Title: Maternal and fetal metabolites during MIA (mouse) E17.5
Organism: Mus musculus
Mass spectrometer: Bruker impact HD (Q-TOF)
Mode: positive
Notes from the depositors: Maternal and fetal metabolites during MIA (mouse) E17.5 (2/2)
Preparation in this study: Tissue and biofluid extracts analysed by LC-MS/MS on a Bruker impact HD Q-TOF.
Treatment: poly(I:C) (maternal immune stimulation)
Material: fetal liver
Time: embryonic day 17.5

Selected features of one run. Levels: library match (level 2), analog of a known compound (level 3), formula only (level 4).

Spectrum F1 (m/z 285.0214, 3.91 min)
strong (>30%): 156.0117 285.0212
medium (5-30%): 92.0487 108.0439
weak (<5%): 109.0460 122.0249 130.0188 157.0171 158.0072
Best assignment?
C10H9ClN4O2S, seen as [M+H]+. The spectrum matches Sulfachloropyridazine, Nc1ccc(S(=O)(=O)Nc2ccc(Cl)nn2)cc1 (MSI level 2). The spectrum does not separate it from Sulfaclozine (Nc1ccc(S(=O)(=O)Nc2cncc(Cl)n2)cc1).
Peaks:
285.0212: C10H10ClN4O2S+ precursor
156.0117: C6H6NO2S+ (loss of C4H4ClN3)
108.0439: C6H6NO+ (loss of C4H4ClN3OS)

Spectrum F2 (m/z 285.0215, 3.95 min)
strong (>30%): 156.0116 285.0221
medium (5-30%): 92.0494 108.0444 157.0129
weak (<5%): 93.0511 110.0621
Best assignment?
[M+H]+ of C10H9ClN4O2S: Sulfachloropyridazine, Nc1ccc(S(=O)(=O)Nc2ccc(Cl)nn2)cc1, or an isomer much like it. Estimated probability 0.95.
Peaks:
285.0221: C10H10ClN4O2S+ precursor
156.0116: C6H6NO2S+ (loss of C4H4ClN3)
108.0444: C6H6NO+ (loss of C4H4ClN3OS)
92.0494: C6H6N+ (loss of C4H4ClN3O2S)
Candidates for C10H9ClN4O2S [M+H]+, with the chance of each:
Sulfachloropyridazine, Nc1ccc(S(=O)(=O)Nc2ccc(Cl)nn2)cc1 46%
Sulfaclozine, Nc1ccc(S(=O)(=O)Nc2cncc(Cl)n2)cc1 4%
other 50%

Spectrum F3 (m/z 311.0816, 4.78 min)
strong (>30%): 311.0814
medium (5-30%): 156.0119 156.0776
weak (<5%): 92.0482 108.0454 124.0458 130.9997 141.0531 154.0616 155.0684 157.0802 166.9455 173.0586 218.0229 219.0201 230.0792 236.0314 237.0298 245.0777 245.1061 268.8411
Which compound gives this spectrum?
C12H14N4O4S, seen as [M+H]+. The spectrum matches Sulfadimethoxine, COc1cc(NS(=O)(=O)c2ccc(N)cc2)nc(OC)n1 (MSI level 2). Alternative with the same formula: Sulfadoxine (COc1ncnc(NS(=O)(=O)c2ccc(N)cc2)c1OC).
Peaks:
311.0814: C12H15N4O4S+ precursor
218.0229: C6H8N3O4S+ (loss of C6H7N)
156.0776: C6H10N3O2+ (loss of C6H5NO2S)
156.0119: C6H6NO2S+ (loss of C6H9N3O2)
154.0616: C6H8N3O2+ (loss of C6H7NO2S)
108.0454: C6H6NO+

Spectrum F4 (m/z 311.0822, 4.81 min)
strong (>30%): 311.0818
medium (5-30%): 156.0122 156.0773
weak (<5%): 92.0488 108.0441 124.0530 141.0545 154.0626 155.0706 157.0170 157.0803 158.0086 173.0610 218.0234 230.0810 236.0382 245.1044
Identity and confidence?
[M+H]+, C12H14N4O4S, COc1cc(NS(=O)(=O)c2ccc(N)cc2)nc(OC)n1, Sulfadimethoxine [level 2] The spectrum does not separate it from Sulfadoxine (COc1ncnc(NS(=O)(=O)c2ccc(N)cc2)c1OC).
Peaks:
311.0818: C12H15N4O4S+ precursor
245.1044: C12H13N4O2+ (loss of H2O2S)
236.0382: C11H10NO3S+ (loss of CH5N3O)
218.0234: C6H8N3O4S+ (loss of C6H7N)
156.0773: C6H10N3O2+ (loss of C6H5NO2S)
156.0122: C6H6NO2S+ (loss of C6H9N3O2)
155.0706: C8H11O3+ (loss of C4H4N4OS)
108.0441: C6H6NO+
92.0488: C6H6N+

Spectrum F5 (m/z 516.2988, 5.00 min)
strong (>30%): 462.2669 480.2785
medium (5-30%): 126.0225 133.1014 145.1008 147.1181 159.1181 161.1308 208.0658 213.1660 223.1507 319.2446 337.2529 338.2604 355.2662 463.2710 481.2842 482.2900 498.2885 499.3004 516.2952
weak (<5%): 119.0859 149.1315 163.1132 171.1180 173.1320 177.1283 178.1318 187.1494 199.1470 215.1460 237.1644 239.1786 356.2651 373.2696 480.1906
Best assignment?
[M+H]+ of C26H45NO7S: taurohyocholic acid, CC(CCC(=O)NCCS(=O)(=O)O)C1CCC2C3C(O)C(O)C4CC(O)CCC4(C)C3CCC12C, or an isomer much like it. Estimated probability 0.93.
Peaks:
516.2952: C26H46NO7S+ precursor
498.2885: C26H44NO6S+ (loss of H2O)
480.2785: C26H42NO5S+ (loss of 2 H2O)
462.2669: C26H40NO4S+ (loss of 3 H2O)
356.2651: C20H38NO2S+ (loss of C6H8O5)
337.2529: C24H33O+ (loss of C2H13NO6S)
163.1132: C11H15O+
159.1181: C12H15+
147.1181: C11H15+
145.1008: C11H13+
133.1014: C10H13+
126.0225: C2H8NO3S+
119.0859: C9H11+
Candidates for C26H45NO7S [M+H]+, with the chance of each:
taurohyocholic acid, CC(CCC(=O)NCCS(=O)(=O)O)C1CCC2C3C(O)C(O)C4CC(O)CCC4(C)C3CCC12C 28%
CC(CCC(=O)NCCS(=O)(=O)O)C1CCC2C3CC(O)C4CC(O)CCC4(C)C3CC(O)C12C 7%
CC(CCC(=O)NCCS(=O)(=O)O)C1CCC2C3(O)CCC4CC(O)CCC4(C)C3CC(O)C12C 5%
other 60%

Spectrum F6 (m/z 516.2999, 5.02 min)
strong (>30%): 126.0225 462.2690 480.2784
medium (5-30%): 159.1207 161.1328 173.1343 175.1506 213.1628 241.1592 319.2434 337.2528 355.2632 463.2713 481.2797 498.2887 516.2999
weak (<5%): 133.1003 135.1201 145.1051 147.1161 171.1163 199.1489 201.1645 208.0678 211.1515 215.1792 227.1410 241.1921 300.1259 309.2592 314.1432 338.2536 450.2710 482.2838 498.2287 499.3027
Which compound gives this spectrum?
[M+H]+ of C26H45NO7S. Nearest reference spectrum taurohyocholic acid, N(CCS(=O)(=O)O)C(=O)CCC(C)C1CCC2C3C(O)C(O)C4CC(O)CCC4(C)C3CCC12C; the fit is partial, so an isomer is as likely. Could also be Taurocholic acid (CC(CCC(=O)NCCS(=O)(=O)O)C1CCC2C3C(O)CC4CC(O)CCC4(C)C3CC(O)C12C).
Peaks:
516.2999: C26H46NO7S+ precursor
480.2784: C26H42NO5S+ (loss of 2 H2O)
462.2690: C26H40NO4S+ (loss of 3 H2O)
450.2710: C25H40NO4S+ (loss of CH6O3)
355.2632: C24H35O2+ (loss of C2H11NO5S)
337.2528: C24H33O+ (loss of C2H13NO6S)
319.2434: C24H31+ (loss of C2H15NO7S)
314.1432: C15H24NO4S+
309.2592: C23H33+
300.1259: C14H22NO4S+
241.1592: C17H21O+
215.1792: C16H23+
211.1515: C13H23S+
201.1645: C15H21+
199.1489: C15H19+
161.1328: C12H17+
159.1207: C9H19S+
145.1051: C8H17S+
126.0225: C2H8NO3S+

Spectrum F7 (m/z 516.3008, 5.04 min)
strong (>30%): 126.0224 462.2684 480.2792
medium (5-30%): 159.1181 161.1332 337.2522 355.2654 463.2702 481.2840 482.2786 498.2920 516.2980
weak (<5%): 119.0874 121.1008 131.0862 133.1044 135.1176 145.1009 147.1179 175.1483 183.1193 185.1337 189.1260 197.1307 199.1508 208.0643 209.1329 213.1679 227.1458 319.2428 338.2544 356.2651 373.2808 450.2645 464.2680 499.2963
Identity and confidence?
[M+H]+ of C26H45NO7S: taurohyocholic acid, CC(CCC(=O)NCCS(=O)(=O)O)C1CCC2C3C(O)C(O)C4CC(O)CCC4(C)C3CCC12C, or an isomer much like it. Estimated probability 0.95.
Peaks:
516.2980: C26H46NO7S+ precursor
498.2920: C26H44NO6S+ (loss of H2O)
480.2792: C26H42NO5S+ (loss of 2 H2O)
462.2684: C26H40NO4S+ (loss of 3 H2O)
355.2654: C24H35O2+ (loss of C2H11NO5S)
337.2522: C24H33O+ (loss of C2H13NO6S)
161.1332: C12H17+
159.1181: C12H15+
145.1009: C11H13+
126.0224: C2H8NO3S+
Candidates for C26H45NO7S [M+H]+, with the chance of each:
taurohyocholic acid, CC(CCC(=O)NCCS(=O)(=O)O)C1CCC2C3C(O)C(O)C4CC(O)CCC4(C)C3CCC12C 28%
CC(CCC(=O)NCCS(=O)(=O)O)C1CCC2C3CC(O)C4CC(O)CCC4(C)C3CC(O)C12C 7%
CC(CCC(=O)NCCS(=O)(=O)O)C1CCC2C3(O)CCC4CC(O)CCC4(C)C3CC(O)C12C 5%
other 60%

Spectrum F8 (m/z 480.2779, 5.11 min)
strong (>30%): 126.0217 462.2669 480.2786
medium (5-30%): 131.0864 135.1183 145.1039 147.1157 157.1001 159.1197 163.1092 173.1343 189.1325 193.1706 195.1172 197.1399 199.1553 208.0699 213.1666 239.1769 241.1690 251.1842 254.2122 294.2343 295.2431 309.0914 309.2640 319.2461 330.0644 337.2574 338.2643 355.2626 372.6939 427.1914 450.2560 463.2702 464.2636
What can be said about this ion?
The ion is C26H42NO5S+. Possibly formed in the source. Estimated probability 0.99.
Peaks:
480.2786: C26H42NO5S+ precursor
462.2669: C26H40NO4S+ (loss of H2O)
355.2626: C24H35O2+ (loss of C2H7NO3S)
337.2574: C21H37OS+ (loss of C5H5NO4)
319.2461: C21H35S+ (loss of C5H7NO5)
295.2431: C22H31+ (loss of C4H11NO5S)
254.2122: C15H28NO2+
251.1842: C16H27S+
213.1666: C13H25S+
195.1172: C15H15+
189.1325: C10H21OS+
131.0864: C10H11+
126.0217: C2H8NO3S+

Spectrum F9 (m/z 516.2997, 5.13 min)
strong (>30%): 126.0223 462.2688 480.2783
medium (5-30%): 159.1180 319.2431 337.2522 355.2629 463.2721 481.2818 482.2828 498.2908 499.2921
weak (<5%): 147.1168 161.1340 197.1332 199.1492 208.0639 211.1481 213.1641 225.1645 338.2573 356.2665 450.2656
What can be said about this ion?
Level 3: C26H45NO7S | [M+H]+ | taurohyocholic acid or isomer | CC(CCC(=O)NCCS(=O)(=O)O)C1CCC2C3C(O)C(O)C4CC(O)CCC4(C)C3CCC12C.
Peaks:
498.2908: C26H44NO6S+ (loss of H2O)
480.2783: C26H42NO5S+ (loss of 2 H2O)
462.2688: C26H40NO4S+ (loss of 3 H2O)
355.2629: C24H35O2+ (loss of C2H11NO5S)
337.2522: C24H33O+ (loss of C2H13NO6S)
319.2431: C24H31+ (loss of C2H15NO7S)
126.0223: C2H8NO3S+

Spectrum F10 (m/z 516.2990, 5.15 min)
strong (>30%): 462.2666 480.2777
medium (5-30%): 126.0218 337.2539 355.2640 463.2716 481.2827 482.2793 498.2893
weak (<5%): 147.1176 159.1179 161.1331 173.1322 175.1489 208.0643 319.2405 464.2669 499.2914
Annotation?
Putatively taurohyocholic acid (C26H45NO7S, [M+H]+): OS(=O)(=O)CCNC(=O)CCC(C)C1CCC2C3C(O)C(O)C4CC(O)CCC4(C)C3CCC12C.
Peaks:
498.2893: C26H44NO6S+ (loss of H2O)
480.2777: C26H42NO5S+ (loss of 2 H2O)
464.2669: C22H42NO7S+ (loss of C4H4)
355.2640: C24H35O2+ (loss of C2H11NO5S)
337.2539: C24H33O+ (loss of C2H13NO6S)
126.0218: C2H8NO3S+

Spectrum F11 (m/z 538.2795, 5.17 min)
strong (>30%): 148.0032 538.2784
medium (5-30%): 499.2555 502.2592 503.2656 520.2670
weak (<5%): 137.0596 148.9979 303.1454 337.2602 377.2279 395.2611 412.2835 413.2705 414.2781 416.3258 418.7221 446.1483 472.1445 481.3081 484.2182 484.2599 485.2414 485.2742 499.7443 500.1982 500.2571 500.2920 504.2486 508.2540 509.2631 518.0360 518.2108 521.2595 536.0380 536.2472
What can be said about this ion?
No confident match or formula.

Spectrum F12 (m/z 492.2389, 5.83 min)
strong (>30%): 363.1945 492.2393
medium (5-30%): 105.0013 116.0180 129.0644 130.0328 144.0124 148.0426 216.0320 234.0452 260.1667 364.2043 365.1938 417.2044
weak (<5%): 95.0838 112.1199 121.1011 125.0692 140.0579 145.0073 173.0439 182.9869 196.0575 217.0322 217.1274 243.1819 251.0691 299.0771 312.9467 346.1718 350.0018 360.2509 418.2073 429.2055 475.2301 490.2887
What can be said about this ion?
C21H38N3O8S+; most likely C21H37N3O8S as [M+H]+. No structure assigned. Estimated probability 0.91.
Peaks:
492.2393: C21H38N3O8S+ precursor
417.2044: C19H33N2O6S+ (loss of C2H5NO2)
365.1938: C15H29N2O8+ (loss of C6H9NS)
363.1945: C16H31N2O5S+ (loss of C5H7NO3)
299.0771: C13H15O8+ (loss of C8H23N3S)
260.1667: C16H22NO2+
251.0691: C8H15N2O5S+
234.0452: C8H12NO5S+
217.1274: C11H21O2S+
217.0322: C12H9O2S+
148.0426: C5H10NO2S+
145.0073: C4H5N2O2S+
144.0124: C5H6NO2S+
130.0328: C5H8NOS+
105.0013: C3H5O2S+

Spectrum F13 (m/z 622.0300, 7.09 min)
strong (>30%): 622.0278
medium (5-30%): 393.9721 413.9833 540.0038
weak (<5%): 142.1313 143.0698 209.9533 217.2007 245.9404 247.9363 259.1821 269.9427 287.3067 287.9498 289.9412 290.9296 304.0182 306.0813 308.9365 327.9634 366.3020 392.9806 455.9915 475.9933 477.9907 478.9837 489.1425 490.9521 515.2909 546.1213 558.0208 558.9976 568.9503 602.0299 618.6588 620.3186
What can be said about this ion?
Not annotated.

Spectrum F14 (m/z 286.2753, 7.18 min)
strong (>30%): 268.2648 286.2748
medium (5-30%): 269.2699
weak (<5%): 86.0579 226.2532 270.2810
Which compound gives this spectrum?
C17H36NO2+; most likely C17H35NO2 as [M+H]+. No structure assigned. Estimated probability 0.90.
Peaks:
286.2748: C17H36NO2+ precursor
268.2648: C17H34NO+ (loss of H2O)

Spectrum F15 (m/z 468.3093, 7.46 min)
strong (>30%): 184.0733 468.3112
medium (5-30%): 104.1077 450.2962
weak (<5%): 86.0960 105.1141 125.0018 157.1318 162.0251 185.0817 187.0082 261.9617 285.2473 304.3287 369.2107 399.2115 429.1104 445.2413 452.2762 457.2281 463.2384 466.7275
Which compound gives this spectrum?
Lipid: LPC 14:0 (C22H46NO7P, [M+H]+). The spectrum gives chain length, not branching or attachment site.
Peaks:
468.3112: C22H47NO7P+ precursor
184.0733: C5H15NO4P+
104.1077: C5H14NO+

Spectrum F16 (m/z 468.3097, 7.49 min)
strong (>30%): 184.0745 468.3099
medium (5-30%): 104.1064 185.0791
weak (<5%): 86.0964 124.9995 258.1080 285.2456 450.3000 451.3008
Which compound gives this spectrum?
Lipid: LPC 14:0 (C22H46NO7P, [M+H]+).
Peaks:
468.3099: C22H47NO7P+ precursor
450.3000: C22H45NO6P+ (loss of H2O)
184.0745: C5H15NO4P+
124.9995: C2H6O4P+
104.1064: C5H14NO+

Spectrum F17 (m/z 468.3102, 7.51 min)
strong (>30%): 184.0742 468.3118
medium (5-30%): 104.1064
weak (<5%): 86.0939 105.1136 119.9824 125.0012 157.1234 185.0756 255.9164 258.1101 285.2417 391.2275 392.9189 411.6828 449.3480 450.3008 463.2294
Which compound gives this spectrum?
Lipid: LPC 14:0 (C22H46NO7P, [M+H]+). The spectrum gives chain length, not branching or attachment site.
Peaks:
468.3118: C22H47NO7P+ precursor
450.3008: C22H45NO6P+ (loss of H2O)
391.2275: C19H36O6P+ (loss of C3H11NO)
285.2417: C17H33O3+ (loss of C5H14NO4P)
184.0742: C5H15NO4P+
125.0012: C2H6O4P+
104.1064: C5H14NO+

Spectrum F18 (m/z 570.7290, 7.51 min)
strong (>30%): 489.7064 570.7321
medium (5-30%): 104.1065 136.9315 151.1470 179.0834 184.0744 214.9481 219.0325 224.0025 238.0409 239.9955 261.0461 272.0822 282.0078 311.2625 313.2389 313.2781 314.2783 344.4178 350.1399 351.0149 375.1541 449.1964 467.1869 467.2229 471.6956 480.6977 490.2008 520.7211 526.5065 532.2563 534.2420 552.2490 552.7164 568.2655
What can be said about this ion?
Not annotated.
